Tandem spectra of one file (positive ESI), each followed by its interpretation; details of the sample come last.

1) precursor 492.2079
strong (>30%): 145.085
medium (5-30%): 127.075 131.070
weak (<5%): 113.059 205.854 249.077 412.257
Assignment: C21H34NO12+; most likely C21H30O12 as [M+NH4]+. No structure assigned. (p = 0.92). Retention time: 9.9 min.
Peak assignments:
  145.085 = C7H13O3+
  131.070 = C6H11O3+
  127.075 = C7H11O2+
  113.059 = C6H9O2+

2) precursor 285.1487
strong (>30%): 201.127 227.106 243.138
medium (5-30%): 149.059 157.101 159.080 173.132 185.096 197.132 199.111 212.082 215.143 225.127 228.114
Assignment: Ion formula C18H21O3+; adduct and structure open. (p = 0.98). Retention time: 10.1 min.
Peak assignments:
  243.138 = C16H19O2+
  227.106 = C15H15O2+
  225.127 = C16H17O+
  215.143 = C15H19O+
  212.082 = C14H12O2+•
  201.127 = C14H17O+
  199.111 = C14H15O+
  197.132 = C15H17+
  185.096 = C13H13O+
  173.132 = C13H17+
  159.080 = C11H11O+
  157.101 = C12H13+
  149.059 = C9H9O2+

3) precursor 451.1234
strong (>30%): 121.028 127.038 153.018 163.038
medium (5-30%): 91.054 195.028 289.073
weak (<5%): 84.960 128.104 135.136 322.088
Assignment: C21H23O11+; most likely C21H22O11 as [M+H]+. No structure assigned. Class: Flavonoids. (p = 0.99). Retention time: 9.2 min.
Peak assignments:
  195.028 = C9H7O5+
  163.038 = C9H7O3+
  153.018 = C7H5O4+
  127.038 = C6H7O3+
  121.028 = C7H5O2+
  91.054 = C7H7+

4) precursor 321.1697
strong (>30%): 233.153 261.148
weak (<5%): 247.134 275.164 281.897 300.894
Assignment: Ion formula C18H25O5+; adduct and structure open. (p = 0.99). Retention time: 10.4 min.
Peak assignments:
  275.164 = C17H23O3+
  261.148 = C16H21O3+
  233.153 = C15H21O2+

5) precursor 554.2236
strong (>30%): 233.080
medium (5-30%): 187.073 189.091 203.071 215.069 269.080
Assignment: C26H36NO12+; most likely C26H32O12 as [M+NH4]+. No structure assigned. Class: Lignan glycosides. (p = 0.99). Retention time: 9.2 min.
Peak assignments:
  269.080 = C16H13O4+
  233.080 = C13H13O4+
  215.069 = C13H11O3+
  189.091 = C12H13O2+

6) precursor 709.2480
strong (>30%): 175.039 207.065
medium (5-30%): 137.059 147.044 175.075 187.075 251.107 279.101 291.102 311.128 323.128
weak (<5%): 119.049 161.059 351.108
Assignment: Ion formula C37H41O14+; adduct and structure open. Class: 2-arylbenzofuran flavonoids. (p = 0.96). Retention time: 9.6 min.
Peak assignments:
  207.065 = C11H11O4+
  187.075 = C12H11O2+
  175.075 = C11H11O2+
  175.039 = C10H7O3+
  161.059 = C10H9O2+
  147.044 = C9H7O2+
  137.059 = C8H9O2+
  119.049 = C8H7O+

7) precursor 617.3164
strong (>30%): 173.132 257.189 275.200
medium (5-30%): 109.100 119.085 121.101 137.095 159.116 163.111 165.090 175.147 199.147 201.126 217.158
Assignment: Ion formula C30H49O13+; adduct and structure open. (p = 0.97). Retention time: 10.2 min.
Peak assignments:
  275.200 = C18H27O2+
  257.189 = C18H25O+
  217.158 = C15H21O+
  201.126 = C14H17O+
  199.147 = C15H19+
  175.147 = C13H19+
  173.132 = C13H17+
  165.090 = C10H13O2+
  163.111 = C11H15O+
  159.116 = C12H15+
  137.095 = C9H13O+
  121.101 = C9H13+
  119.085 = C9H11+
  109.100 = C8H13+

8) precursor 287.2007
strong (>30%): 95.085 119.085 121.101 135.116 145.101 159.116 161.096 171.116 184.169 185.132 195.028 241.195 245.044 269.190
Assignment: Ion formula C19H27O2+; adduct and structure open. (p = 0.99). Retention time: 10.1 min.
Peak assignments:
  269.190 = C19H25O+
  241.195 = C18H25+
  185.132 = C14H17+
  171.116 = C13H15+
  161.096 = C11H13O+
  159.116 = C12H15+
  145.101 = C11H13+
  135.116 = C10H15+
  121.101 = C9H13+
  119.085 = C9H11+
  95.085 = C7H11+

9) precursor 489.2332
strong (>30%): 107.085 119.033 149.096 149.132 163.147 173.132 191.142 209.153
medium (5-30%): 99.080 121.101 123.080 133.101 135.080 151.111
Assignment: Ion formula C23H37O11+; adduct and structure open. (p = 0.99). Retention time: 10.1 min.
Peak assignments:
  209.153 = C13H21O2+
  191.142 = C13H19O+
  173.132 = C13H17+
  163.147 = C12H19+
  151.111 = C10H15O+
  149.132 = C11H17+
  149.096 = C10H13O+
  135.080 = C9H11O+
  133.101 = C10H13+
  123.080 = C8H11O+
  121.101 = C9H13+
  119.033 = C4H7O4+
  107.085 = C8H11+
  99.080 = C6H11O+

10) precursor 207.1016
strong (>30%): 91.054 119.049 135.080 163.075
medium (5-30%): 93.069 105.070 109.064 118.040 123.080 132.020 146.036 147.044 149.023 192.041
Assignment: Ion formula C12H15O3+; adduct and structure open. (p = 0.99). Retention time: 9.8 min.
Peak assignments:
  163.075 = C10H11O2+
  149.023 = C8H5O3+
  147.044 = C9H7O2+
  135.080 = C9H11O+
  123.080 = C8H11O+
  119.049 = C8H7O+
  109.064 = C7H9O+
  105.070 = C8H9+
  93.069 = C7H9+
  91.054 = C7H7+

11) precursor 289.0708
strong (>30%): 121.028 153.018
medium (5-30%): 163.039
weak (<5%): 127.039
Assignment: C15H13O6+; most likely C15H12O6 as [M+H]+. No structure assigned. (p = 1.00). Retention time: 9.5 min.
Chance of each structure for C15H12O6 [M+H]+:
  2,4,4',6-tetrahydroxydibenzoylmethane, O=C(CC(=O)c1c(O)cc(O)cc1O)c1ccc(O)cc1, p=15%
  O=C1C=C(O)C2=C(O)CC(O)(c3ccc(O)cc3)OC2=C1, p=15%
  none of these, p=70%
Peak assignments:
  163.039 = C9H7O3+
  153.018 = C7H5O4+
  121.028 = C7H5O2+

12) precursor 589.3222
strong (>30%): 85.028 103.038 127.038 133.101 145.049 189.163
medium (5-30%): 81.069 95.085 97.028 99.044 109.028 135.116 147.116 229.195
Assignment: Ion formula C29H49O12+; adduct and structure open. (p = 0.97). Retention time: 10.4 min.
Peak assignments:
  229.195 = C17H25+
  189.163 = C14H21+
  147.116 = C11H15+
  145.049 = C6H9O4+
  135.116 = C10H15+
  133.101 = C10H13+
  127.038 = C6H7O3+
  109.028 = C6H5O2+
  103.038 = C4H7O3+
  99.044 = C5H7O2+
  97.028 = C5H5O2+
  95.085 = C7H11+
  85.028 = C4H5O2+
  81.069 = C6H9+

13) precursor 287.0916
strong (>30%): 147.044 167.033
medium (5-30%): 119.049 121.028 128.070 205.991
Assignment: [M+H]+ of C16H14O5: Sakuranetin, COc1cc(O)c2c(c1)OC(c1ccc(O)cc1)CC2=O, or an isomer much like it. Class: Flavonoids. (p = 0.93). Retention time: 10.3 min.
Chance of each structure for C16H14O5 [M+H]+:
  Sakuranetin, COc1cc(O)c2c(c1)OC(c1ccc(O)cc1)CC2=O, p=36%
  none of these, p=64%
Peak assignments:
  167.033 = C8H7O4+
  147.044 = C9H7O2+
  121.028 = C7H5O2+
  119.049 = C8H7O+

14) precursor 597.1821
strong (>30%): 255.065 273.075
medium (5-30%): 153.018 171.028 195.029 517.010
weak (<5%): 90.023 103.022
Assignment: Ion formula C27H33O15+; adduct and structure open. (p = 0.99). Retention time: 9.2 min.
Peak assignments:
  273.075 = C15H13O5+
  255.065 = C15H11O4+
  171.028 = C7H7O5+
  153.018 = C7H5O4+

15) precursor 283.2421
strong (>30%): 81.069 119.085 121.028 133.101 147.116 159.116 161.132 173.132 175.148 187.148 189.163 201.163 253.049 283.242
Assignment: Ion formula C21H31+; adduct and structure open. (p = 0.95). Retention time: 10.4 min.
Chance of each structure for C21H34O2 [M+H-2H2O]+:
  C=CC1CCC2C3C(O)CC4CC(O)CCC4(C)C3CCC12C, p=9%
  C=CC1CCC2C3CCC4CC(O)CCC4(C)C3CC(O)C12C, p=9%
  none of these, p=82%
Peak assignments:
  283.242 = C21H31+ (precursor)
  201.163 = C15H21+
  189.163 = C14H21+
  187.148 = C14H19+
  175.148 = C13H19+
  173.132 = C13H17+
  161.132 = C12H17+
  159.116 = C12H15+
  147.116 = C11H15+
  133.101 = C10H13+
  119.085 = C9H11+
  81.069 = C6H9+

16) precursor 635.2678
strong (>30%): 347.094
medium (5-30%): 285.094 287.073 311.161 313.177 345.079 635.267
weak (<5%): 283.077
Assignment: C30H44NaO13+; most likely C30H44O13 as [M+Na]+. No structure assigned. (p = 0.98). Retention time: 10.0 min.
Peak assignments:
  635.267 = C30H44NaO13+ (precursor)
  347.094 = C12H20NaO10+
  345.079 = C12H18NaO10+
  313.177 = C18H26NaO3+
  311.161 = C18H24NaO3+
  287.073 = C10H16NaO8+
  285.094 = C11H18NaO7+

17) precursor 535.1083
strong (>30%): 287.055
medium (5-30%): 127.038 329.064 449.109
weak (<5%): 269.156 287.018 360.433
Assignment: C24H23O14+; most likely C24H22O14 as [M+H]+. No structure assigned. (p = 0.94). Retention time: 10.4 min.
Peak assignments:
  329.064 = C17H13O7+
  287.055 = C15H11O6+
  127.038 = C6H7O3+

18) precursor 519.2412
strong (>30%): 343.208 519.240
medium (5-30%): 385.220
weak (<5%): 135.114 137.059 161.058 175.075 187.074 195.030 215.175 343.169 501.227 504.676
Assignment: C22H40NaO12+; most likely C22H40O12 as [M+Na]+. No structure assigned. (p = 0.97). Retention time: 9.3 min.
Peak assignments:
  519.240 = C22H40NaO12+ (precursor)
  501.227 = C22H38NaO11+
  385.220 = C20H33O7+
  343.208 = C16H32NaO6+
  175.075 = C11H11O2+
  137.059 = C8H9O2+

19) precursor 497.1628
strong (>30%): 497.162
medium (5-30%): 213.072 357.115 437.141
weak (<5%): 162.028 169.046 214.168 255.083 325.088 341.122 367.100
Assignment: C21H30NaO12+; most likely C21H30O12 as [M+Na]+. No structure assigned. (p = 0.99). Retention time: 9.9 min.
Peak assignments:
  497.162 = C21H30NaO12+ (precursor)
  437.141 = C19H26NaO10+
  367.100 = C17H19O9+
  357.115 = C14H22NaO9+
  341.122 = C16H21O8+
  325.088 = C13H18NaO8+
  255.083 = C10H16NaO6+
  213.072 = C8H14NaO5+
  169.046 = C6H10NaO4+

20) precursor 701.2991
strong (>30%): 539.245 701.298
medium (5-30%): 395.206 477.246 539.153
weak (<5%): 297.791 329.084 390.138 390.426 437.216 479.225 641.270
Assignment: C31H50NaO16+; most likely C31H50O16 as [M+Na]+. No structure assigned. (p = 0.98). Retention time: 9.6 min.
Peak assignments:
  701.298 = C31H50NaO16+ (precursor)
  479.225 = C25H35O9+
  477.246 = C26H37O8+

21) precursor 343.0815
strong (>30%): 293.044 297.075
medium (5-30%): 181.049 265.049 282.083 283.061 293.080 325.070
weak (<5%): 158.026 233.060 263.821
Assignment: Ion formula C18H15O7+; adduct and structure open. (p = 0.98). Retention time: 9.1 min.
Chance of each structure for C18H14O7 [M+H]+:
  COc1cc2oc3c(c(=O)c2c(O)c1C)-c1cccc(O)c1OC3O, p=12%
  COC(=O)C1(O)OC(=O)C(c2ccc(O)cc2)=C1c1ccc(O)cc1, p=6%
  none of these, p=82%
Peak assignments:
  325.070 = C18H13O6+
  297.075 = C17H13O5+
  293.044 = C17H9O5+
  265.049 = C16H9O4+
  181.049 = C9H9O4+

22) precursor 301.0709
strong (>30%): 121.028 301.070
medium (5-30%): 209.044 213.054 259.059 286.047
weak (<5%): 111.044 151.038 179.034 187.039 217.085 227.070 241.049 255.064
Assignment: Ion formula C16H13O6+; adduct and structure open. (p = 1.00). Retention time: 10.3 min.
Peak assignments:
  301.070 = C16H13O6+ (precursor)
  259.059 = C14H11O5+
  213.054 = C13H9O3+
  209.044 = C10H9O5+
  187.039 = C11H7O3+
  121.028 = C7H5O2+

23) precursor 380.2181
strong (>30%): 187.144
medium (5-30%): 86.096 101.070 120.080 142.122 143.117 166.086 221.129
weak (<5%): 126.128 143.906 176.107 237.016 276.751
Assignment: C19H30N3O5+; most likely C19H29N3O5 as [M+H]+. No structure assigned. Class: Polypeptides. (p = 0.96). Retention time: 9.1 min.
Chance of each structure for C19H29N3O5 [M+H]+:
  Thr-Ile-Phe, CCC(C)C(NC(=O)C(N)C(C)O)C(=O)NC(Cc1ccccc1)C(=O)O, p=44%
  Thr-Leu-Phe, CC(C)CC(NC(=O)C(N)C(C)O)C(=O)NC(Cc1ccccc1)C(=O)O, p=7%
  none of these, p=49%
Peak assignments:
  187.144 = C9H19N2O2+
  166.086 = C9H12NO2+
  143.117 = C7H15N2O+
  142.122 = C8H16NO+
  120.080 = C8H10N+
  101.070 = C4H9N2O+
  86.096 = C5H12N+

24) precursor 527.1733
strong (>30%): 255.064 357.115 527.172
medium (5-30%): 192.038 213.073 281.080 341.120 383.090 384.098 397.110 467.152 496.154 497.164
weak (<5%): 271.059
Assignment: C22H32NaO13+; most likely C22H32O13 as [M+Na]+. No structure assigned. (p = 0.97). Retention time: 9.8 min.
Peak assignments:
  527.172 = C22H32NaO13+ (precursor)
  496.154 = C21H29NaO12+•
  467.152 = C22H27O11+
  397.110 = C16H22NaO10+
  357.115 = C14H22NaO9+
  341.120 = C14H22NaO8+
  281.080 = C17H13O4+
  271.059 = C15H11O5+
  255.064 = C15H11O4+
  213.073 = C8H14NaO5+
  192.038 = C8H9NaO4+•

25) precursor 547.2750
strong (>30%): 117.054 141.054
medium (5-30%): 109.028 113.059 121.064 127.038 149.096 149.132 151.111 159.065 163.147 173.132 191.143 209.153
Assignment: Ion formula C26H43O12+; adduct and structure open. Class: Saccharolipids. (p = 1.00). Retention time: 10.1 min.
Peak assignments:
  209.153 = C13H21O2+
  191.143 = C13H19O+
  173.132 = C13H17+
  163.147 = C12H19+
  159.065 = C7H11O4+
  151.111 = C10H15O+
  149.132 = C11H17+
  149.096 = C10H13O+
  141.054 = C7H9O3+
  127.038 = C6H7O3+
  121.064 = C8H9O+
  117.054 = C5H9O3+
  113.059 = C6H9O2+
  109.028 = C6H5O2+

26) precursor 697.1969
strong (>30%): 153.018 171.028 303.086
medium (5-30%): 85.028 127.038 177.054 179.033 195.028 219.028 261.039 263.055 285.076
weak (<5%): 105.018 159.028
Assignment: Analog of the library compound (COc1cc(C2CC(=O)c3c(O)cc(OC4OC(COC(=O)CC(C)(O)CC(=O)O)C(O)C(O)C4OC4OC(C)C(O)C(O)C4O)cc3O2)ccc1O); mass difference -58.0419, -C3H6O. (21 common, 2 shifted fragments) So [M+H]+ of C31H36O18. The scaffold is a hypothesis. Retention time: 10.1 min.
Peak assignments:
  303.086 = C16H15O6+
  261.039 = C13H9O6+
  219.028 = C11H7O5+
  195.028 = C9H7O5+
  179.033 = C9H7O4+
  177.054 = C10H9O3+
  171.028 = C7H7O5+
  153.018 = C7H5O4+
  127.038 = C6H7O3+
  105.018 = C3H5O4+
  85.028 = C4H5O2+

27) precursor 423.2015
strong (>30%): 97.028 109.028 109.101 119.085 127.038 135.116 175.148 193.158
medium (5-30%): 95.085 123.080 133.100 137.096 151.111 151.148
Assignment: Ion formula C22H31O8+; adduct and structure open. (p = 0.99). Retention time: 10.3 min.
Peak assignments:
  193.158 = C13H21O+
  175.148 = C13H19+
  151.148 = C11H19+
  151.111 = C10H15O+
  137.096 = C9H13O+
  135.116 = C10H15+
  133.100 = C10H13+
  127.038 = C6H7O3+
  123.080 = C8H11O+
  119.085 = C9H11+
  109.101 = C8H13+
  109.028 = C6H5O2+
  97.028 = C5H5O2+
  95.085 = C7H11+

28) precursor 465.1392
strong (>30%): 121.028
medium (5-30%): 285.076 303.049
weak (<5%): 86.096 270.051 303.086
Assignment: C22H25O11+; most likely C22H24O11 as [M+H]+. No structure assigned. (p = 0.91). Retention time: 9.2 min.
Peak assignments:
  303.049 = C15H11O7+
  121.028 = C7H5O2+

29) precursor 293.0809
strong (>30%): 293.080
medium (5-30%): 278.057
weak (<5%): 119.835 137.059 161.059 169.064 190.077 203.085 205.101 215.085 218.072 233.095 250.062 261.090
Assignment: Ion formula C18H13O4+; adduct and structure open. (p = 0.98). Retention time: 10.0 min.
Peak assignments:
  293.080 = C18H13O4+ (precursor)
  278.057 = C17H10O4+•
  215.085 = C17H11+
  205.101 = C16H13+
  203.085 = C16H11+
  169.064 = C12H9O+
  161.059 = C10H9O2+

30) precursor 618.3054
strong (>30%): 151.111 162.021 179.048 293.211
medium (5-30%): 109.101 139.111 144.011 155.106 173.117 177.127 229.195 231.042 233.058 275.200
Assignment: C28H48N3O10S+; most likely C28H47N3O10S as [M+H]+. No structure assigned. Class: Carboxylic acids and derivatives. (p = 0.93). Retention time: 10.3 min.
Chance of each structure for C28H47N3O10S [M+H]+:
  CCCCCC(=O)C=CC(SCC(NC(=O)CCC(N)C(=O)O)C(=O)NCC(=O)O)C(O)CCCCCCCC(=O)O (in silico), p=13%
  CCCCCC(=O)CC(SCC(NC(=O)CCC(N)C(=O)O)C(=O)NCC(=O)O)C1OC1CCCCCCCC(=O)O (in silico), p=3%
  none of these, p=84%
Peak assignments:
  293.211 = C18H29O3+
  275.200 = C18H27O2+
  177.127 = C12H17O+
  173.117 = C9H17O3+
  162.021 = C5H8NO3S+
  155.106 = C9H15O2+
  151.111 = C10H15O+
  144.011 = C5H6NO2S+
  139.111 = C9H15O+
  109.101 = C8H13+

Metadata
Species: Sorghum bicolor
MS platform: Orbitrap Fusion
Study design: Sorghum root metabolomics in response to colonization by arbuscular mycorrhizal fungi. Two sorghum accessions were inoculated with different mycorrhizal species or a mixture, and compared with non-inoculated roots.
Material: root
Method: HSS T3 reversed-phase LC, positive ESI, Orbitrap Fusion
Strain: accession PI56
Project: Sorghum Root Metabolomics
Tags: Sorghum, root, plant
Accession: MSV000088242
